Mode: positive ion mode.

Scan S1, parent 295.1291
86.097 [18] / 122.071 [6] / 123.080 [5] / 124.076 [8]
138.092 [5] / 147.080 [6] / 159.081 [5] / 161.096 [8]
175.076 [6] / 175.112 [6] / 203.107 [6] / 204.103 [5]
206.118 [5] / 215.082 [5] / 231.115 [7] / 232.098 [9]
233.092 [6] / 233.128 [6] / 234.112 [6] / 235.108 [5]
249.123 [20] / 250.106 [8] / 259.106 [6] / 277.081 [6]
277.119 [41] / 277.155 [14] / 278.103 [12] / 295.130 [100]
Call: Peaks explained: 278.103 C14H16NO5+, 277.119 C14H17N2O4+, 249.123 C13H17N2O3+, 86.097 C5H12N+. The ion is C14H19N2O5+. (p = 1.00). Retention 2.9 min.

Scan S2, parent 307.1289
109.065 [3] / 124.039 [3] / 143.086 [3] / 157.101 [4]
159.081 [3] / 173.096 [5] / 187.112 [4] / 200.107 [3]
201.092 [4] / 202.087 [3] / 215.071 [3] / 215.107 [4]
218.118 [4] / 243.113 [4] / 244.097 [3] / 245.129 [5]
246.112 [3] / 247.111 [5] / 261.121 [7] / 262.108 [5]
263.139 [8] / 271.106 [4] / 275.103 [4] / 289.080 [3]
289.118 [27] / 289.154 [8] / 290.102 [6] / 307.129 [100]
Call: Fragment formulas: 290.102 C15H16NO5+, 289.118 C15H17N2O4+, 263.139 C14H19N2O3+, 262.108 C14H16NO4+. The ion is C15H19N2O5+. (p = 1.00). Retention 2.9 min.

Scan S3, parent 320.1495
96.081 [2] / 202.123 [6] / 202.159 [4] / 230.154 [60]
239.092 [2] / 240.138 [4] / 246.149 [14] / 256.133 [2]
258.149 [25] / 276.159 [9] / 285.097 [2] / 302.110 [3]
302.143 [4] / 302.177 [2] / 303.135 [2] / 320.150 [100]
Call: Fragments: 258.149 C16H20NO2+, 246.149 C15H20NO2+, 230.154 C15H20NO+. Likely formula C17H21NO5 ([M+H]+, ion C17H22NO5+). (p = 0.88). Retention 2.9 min.

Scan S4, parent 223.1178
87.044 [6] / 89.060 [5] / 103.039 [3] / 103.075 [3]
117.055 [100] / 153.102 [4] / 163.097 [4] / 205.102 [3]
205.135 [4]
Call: Assigned ions: 117.055 C5H9O3+, 89.060 C4H9O2+, 87.044 C4H7O2+. Likely formula C9H18O6 ([M+H]+, ion C9H19O6+). Likely class: Carboxylic acids and derivatives. (p = 0.98). Retention 2.9 min.
Candidates for C9H18O6 [M+H]+, with the chance of each: methyl 2-[2-[2-(2-hydroxyethoxy)ethoxy]ethoxy]acetate, COC(=O)COCCOCCOCCO 22% | 2-[2-(2-hydroxyethoxy)ethoxy]ethyl 2-methoxyacetate, COCC(=O)OCCOCCOCCO 12% | not listed 66%

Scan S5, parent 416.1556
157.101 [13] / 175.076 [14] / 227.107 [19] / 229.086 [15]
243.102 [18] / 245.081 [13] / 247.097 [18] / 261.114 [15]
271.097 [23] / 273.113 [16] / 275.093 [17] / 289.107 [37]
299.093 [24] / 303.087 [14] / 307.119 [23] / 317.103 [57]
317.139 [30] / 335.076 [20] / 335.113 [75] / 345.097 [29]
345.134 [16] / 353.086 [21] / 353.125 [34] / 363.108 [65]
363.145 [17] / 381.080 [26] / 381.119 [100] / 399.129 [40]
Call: Likely formula C18H22O10 ([M+NH4]+, ion C18H26NO10+). (p = 0.96). Retention 3.0 min.

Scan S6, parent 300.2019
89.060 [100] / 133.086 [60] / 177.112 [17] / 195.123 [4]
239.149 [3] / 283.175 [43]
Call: Main product ions: 283.175 C12H27O7+, 133.086 C6H13O3+, 89.060 C4H9O2+. C12H26O7, seen as [M+NH4]+; assigned to Hexaethylene glycol, OCCOCCOCCOCCOCCOCCO. Likely class: Organooxygen compounds. (p = 0.95). Retention 3.0 min.
Candidates for C12H26O7 [M+NH4]+, with the chance of each: Hexaethylene glycol, OCCOCCOCCOCCOCCOCCO 95% | not listed 5%

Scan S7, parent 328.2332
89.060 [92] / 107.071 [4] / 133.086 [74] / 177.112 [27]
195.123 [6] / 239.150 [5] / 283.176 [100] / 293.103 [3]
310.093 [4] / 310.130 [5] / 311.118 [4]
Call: Peaks explained: 283.176 C12H27O7+, 177.112 C8H17O4+, 133.086 C6H13O3+, 89.060 C4H9O2+. Likely formula C14H30O7 ([M+NH4]+, ion C14H34NO7+). Likely class: Organooxygen compounds. (p = 0.97). Retention 3.0 min.

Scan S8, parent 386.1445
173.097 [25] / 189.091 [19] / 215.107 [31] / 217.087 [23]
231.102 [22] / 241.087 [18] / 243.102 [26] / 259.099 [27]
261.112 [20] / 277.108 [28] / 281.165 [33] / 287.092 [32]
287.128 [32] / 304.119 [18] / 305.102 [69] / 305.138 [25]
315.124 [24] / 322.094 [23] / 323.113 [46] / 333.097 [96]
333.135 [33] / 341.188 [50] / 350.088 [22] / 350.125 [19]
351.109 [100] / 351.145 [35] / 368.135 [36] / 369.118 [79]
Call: Fragment formulas: 369.118 C17H21O9+, 368.135 C17H22NO8+, 351.109 C17H19O8+, 333.097 C17H17O7+, 323.113 C16H19O7+, 305.102 C16H17O6+. The ion is C17H24NO9+. (p = 1.00). Retention 3.0 min.

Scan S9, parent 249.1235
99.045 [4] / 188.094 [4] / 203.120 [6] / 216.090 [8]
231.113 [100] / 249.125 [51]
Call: Likely formula C13H16N2O3 ([M+H]+, ion C13H17N2O3+). (p = 0.90). Retention 3.0 min.
Candidates for C13H16N2O3 [M+H]+, with the chance of each: Cc1c(N)c(O)c2c(C)c3n(c2c1O)CCC3O 5% | Cc1c(CO)c2c(n1C)C(=O)C=C(N(C)C)C2=O 5% | CC1=C(N2CC2)C(=O)C(CCO)=C(N2CC2)C1=O 3% | not listed 87%

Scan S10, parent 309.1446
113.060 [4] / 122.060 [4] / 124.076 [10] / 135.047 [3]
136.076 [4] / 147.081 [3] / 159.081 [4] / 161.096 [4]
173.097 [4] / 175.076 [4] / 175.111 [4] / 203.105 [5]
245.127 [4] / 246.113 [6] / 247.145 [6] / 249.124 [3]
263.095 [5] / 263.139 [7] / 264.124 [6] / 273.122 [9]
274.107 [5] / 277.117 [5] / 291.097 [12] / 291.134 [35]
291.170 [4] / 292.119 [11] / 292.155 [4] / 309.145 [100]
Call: The ion is C15H21N2O5+. (p = 0.99). Retention 3.0 min.

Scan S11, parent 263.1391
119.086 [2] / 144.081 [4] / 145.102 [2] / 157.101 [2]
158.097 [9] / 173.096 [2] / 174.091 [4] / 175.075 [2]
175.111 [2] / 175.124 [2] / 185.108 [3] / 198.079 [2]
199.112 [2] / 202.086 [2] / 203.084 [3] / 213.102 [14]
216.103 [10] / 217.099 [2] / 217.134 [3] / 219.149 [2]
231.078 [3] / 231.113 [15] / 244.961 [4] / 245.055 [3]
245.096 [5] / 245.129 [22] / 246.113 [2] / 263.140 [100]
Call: Assigned ions: 245.129 C14H17N2O2+, 231.113 C13H15N2O2+, 213.102 C13H13N2O+, 158.097 C11H12N+. The ion is C14H19N2O3+. (p = 1.00). Retention 3.0 min.

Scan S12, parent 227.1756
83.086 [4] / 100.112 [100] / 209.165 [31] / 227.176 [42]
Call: Assigned ions: 209.165 C12H21N2O+, 100.112 C6H14N+, 83.086 C6H11+. The ion is C12H23N2O2+. (p = 1.00). Retention 3.1 min.

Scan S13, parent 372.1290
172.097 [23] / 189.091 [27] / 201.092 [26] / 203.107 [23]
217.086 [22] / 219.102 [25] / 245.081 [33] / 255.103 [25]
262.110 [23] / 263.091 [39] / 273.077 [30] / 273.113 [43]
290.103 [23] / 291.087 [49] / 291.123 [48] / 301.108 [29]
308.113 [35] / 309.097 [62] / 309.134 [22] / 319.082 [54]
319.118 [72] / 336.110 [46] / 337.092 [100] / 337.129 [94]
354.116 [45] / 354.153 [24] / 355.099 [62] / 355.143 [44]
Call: Main product ions: 337.092 C16H17O8+, 319.082 C16H15O7+, 309.097 C15H17O7+, 291.087 C15H15O6+. The ion is C16H22NO9+. (p = 1.00). Retention 3.1 min.

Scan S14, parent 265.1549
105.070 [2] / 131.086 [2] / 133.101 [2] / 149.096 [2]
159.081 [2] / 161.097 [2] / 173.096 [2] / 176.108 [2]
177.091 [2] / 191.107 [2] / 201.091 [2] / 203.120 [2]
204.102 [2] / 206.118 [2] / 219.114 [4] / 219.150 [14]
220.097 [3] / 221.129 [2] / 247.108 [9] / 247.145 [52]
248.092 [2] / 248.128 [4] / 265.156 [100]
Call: Fragment formulas: 247.145 C14H19N2O2+, 219.150 C13H19N2O+. The ion is C14H21N2O3+. (p = 1.00). Retention 3.2 min.

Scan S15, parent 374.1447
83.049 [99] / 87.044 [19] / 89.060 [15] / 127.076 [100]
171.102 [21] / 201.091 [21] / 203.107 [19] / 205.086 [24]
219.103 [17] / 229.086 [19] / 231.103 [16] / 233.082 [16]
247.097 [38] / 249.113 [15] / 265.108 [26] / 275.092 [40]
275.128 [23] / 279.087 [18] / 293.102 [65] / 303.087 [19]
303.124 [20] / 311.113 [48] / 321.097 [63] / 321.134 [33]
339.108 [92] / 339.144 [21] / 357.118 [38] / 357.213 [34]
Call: Fragments: 339.108 C16H19O8+, 321.097 C16H17O7+, 311.113 C15H19O7+, 293.102 C15H17O6+, 127.076 C7H11O2+, 83.049 C5H7O+. Likely formula C16H20O9 ([M+NH4]+, ion C16H24NO9+). (p = 1.00). Retention 3.2 min.
Candidates for C16H20O9 [M+NH4]+, with the chance of each: Veranisatin B, COC(=O)C1(O)C2CC3(C(C)CCC3(O)C13COC3=O)C(O)C(=O)O2 10% | not listed 90%

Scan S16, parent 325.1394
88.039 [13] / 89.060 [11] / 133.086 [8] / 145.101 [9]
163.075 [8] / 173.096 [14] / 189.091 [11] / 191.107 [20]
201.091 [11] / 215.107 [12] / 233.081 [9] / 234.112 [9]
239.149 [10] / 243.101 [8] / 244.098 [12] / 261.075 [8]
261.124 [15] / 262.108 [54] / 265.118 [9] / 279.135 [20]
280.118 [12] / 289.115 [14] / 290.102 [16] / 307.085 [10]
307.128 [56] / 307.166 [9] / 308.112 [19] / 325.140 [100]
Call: Fragments: 307.128 C15H19N2O5+, 262.108 C14H16NO4+. The ion is C15H21N2O6+. (p = 1.00). Retention 3.2 min.

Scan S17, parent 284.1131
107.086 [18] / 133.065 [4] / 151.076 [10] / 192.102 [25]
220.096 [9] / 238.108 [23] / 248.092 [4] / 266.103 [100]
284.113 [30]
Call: Main product ions: 266.103 C13H16NO5+, 238.108 C12H16NO4+, 220.096 C12H14NO3+, 192.102 C11H14NO2+, 151.076 C9H11O2+, 107.086 C8H11+. Likely formula C13H17NO6 ([M+H]+, ion C13H18NO6+). (p = 0.95). Retention 3.2 min.

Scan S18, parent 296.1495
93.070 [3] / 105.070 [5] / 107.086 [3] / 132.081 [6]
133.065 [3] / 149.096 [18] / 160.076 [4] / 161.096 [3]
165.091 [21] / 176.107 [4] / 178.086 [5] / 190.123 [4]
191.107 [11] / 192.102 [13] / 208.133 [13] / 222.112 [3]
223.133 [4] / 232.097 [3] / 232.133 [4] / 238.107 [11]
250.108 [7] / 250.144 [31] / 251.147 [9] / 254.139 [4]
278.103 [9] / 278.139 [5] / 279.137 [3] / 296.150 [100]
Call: Likely formula C15H21NO5 ([M+H]+, ion C15H22NO5+). (p = 0.90). Retention 3.3 min.

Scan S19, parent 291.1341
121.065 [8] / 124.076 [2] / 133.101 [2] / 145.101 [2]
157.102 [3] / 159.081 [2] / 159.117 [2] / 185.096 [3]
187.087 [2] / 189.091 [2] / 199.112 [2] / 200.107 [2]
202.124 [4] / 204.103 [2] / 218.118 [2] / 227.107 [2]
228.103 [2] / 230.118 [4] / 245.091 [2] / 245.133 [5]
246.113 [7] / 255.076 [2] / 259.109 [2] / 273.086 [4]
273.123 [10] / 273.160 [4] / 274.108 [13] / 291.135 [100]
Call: Peaks explained: 274.108 C15H16NO4+, 273.123 C15H17N2O3+, 246.113 C14H16NO3+, 230.118 C14H16NO2+, 185.096 C13H13O+, 121.065 C8H9O+. The ion is C15H19N2O4+. (p = 0.98). Retention 3.4 min.

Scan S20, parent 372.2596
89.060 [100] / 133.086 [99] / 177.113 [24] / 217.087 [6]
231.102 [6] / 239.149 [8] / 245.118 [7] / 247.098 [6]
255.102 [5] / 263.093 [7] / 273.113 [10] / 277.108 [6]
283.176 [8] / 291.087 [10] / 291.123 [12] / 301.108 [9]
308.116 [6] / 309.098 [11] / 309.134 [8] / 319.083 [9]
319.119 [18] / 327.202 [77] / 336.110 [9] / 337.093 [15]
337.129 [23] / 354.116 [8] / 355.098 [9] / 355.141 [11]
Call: Main product ions: 133.086 C6H13O3+, 89.060 C4H9O2+. Likely formula C16H34O8 ([M+NH4]+, ion C16H38NO8+). Likely class: Organooxygen compounds. (p = 0.93). Retention 3.4 min.
Candidates for C16H34O8 [M+NH4]+, with the chance of each: CCOCCOCCOCCOCCOCCOCCOCCO 20% | not listed 80%

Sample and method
Source given for the study: environmental samples
Instrument: Q Exactive
Preparation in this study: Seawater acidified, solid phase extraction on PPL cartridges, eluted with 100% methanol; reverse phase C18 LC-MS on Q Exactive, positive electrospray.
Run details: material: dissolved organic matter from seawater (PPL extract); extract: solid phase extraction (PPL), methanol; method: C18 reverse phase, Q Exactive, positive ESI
Dataset: Lab ETNP 2017 and 2018
